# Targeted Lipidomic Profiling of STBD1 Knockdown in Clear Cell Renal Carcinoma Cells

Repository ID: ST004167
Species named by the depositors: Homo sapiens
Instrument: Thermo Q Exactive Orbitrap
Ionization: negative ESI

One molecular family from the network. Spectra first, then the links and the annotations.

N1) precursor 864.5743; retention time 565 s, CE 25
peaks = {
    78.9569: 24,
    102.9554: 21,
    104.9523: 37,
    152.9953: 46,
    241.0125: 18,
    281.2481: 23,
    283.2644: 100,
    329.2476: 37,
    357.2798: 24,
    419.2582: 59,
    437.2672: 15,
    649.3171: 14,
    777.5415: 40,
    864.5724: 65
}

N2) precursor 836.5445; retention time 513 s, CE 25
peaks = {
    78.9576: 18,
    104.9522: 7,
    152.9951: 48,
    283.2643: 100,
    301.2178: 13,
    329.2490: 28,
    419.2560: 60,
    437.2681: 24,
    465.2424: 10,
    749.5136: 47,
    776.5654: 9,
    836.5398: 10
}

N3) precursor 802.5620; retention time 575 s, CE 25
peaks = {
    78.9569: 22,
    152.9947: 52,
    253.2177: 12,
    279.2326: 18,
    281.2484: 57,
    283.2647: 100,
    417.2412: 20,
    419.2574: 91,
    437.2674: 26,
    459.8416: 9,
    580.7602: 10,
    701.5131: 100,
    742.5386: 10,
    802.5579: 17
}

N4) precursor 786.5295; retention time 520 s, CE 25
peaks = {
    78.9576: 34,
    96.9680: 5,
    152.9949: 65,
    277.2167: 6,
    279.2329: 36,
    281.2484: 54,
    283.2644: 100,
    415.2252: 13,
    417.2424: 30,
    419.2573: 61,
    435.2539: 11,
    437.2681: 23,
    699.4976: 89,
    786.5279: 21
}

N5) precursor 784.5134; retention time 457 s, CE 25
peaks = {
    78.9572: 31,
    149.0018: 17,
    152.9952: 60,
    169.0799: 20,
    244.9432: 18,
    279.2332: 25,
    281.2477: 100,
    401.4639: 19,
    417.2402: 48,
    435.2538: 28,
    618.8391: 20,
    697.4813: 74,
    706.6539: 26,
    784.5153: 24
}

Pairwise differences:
N2 to N1: +28.0298, +C2H4
N4 to N2: +50.0150, +C4H2
N5 to N4: +2.0161, +H2
N4 to N3: +16.0325, +CH4

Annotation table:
N1: Fragments: 419.2582 C28H35O3-, 283.2644 C18H35O2-, 152.9953 C3H6O5P-. PS 18:0_24:5, C48H84NO10P, [M-H]-; phosphatidylserine by its class-specific fragments. Chain lengths come from the fragments; sn-positions and double-bond positions are open.
N2: Fragment formulas: 419.2560 C21H40O6P-, 283.2643 C18H35O2-. Fragments are those of a phosphatidylserine. Mass fits PS 18:0_22:5, C46H80NO10P, as [M-H]-.
N4: Fragments: 699.4976 C39H72O8P-, 283.2644 C18H35O2-, 152.9949 C3H6O5P-. Lipid: PS 36:2 (C42H78NO10P, [M-H]-).
N5: Level 3: PS 18:1_18:2 | C42H76NO10P | [M-H]-. Double-bond positions are not determined.
N3: Main product ions: 701.5131 C39H74O8P-, 437.2674 C21H42O7P-, 419.2574 C21H40O6P-, 417.2412 C21H38O6P-, 283.2647 C18H35O2-, 281.2484 C18H33O2-. phosphatidylcholine; PC 16:1_18:1; C42H80NO8P; [M+HCOO]-.
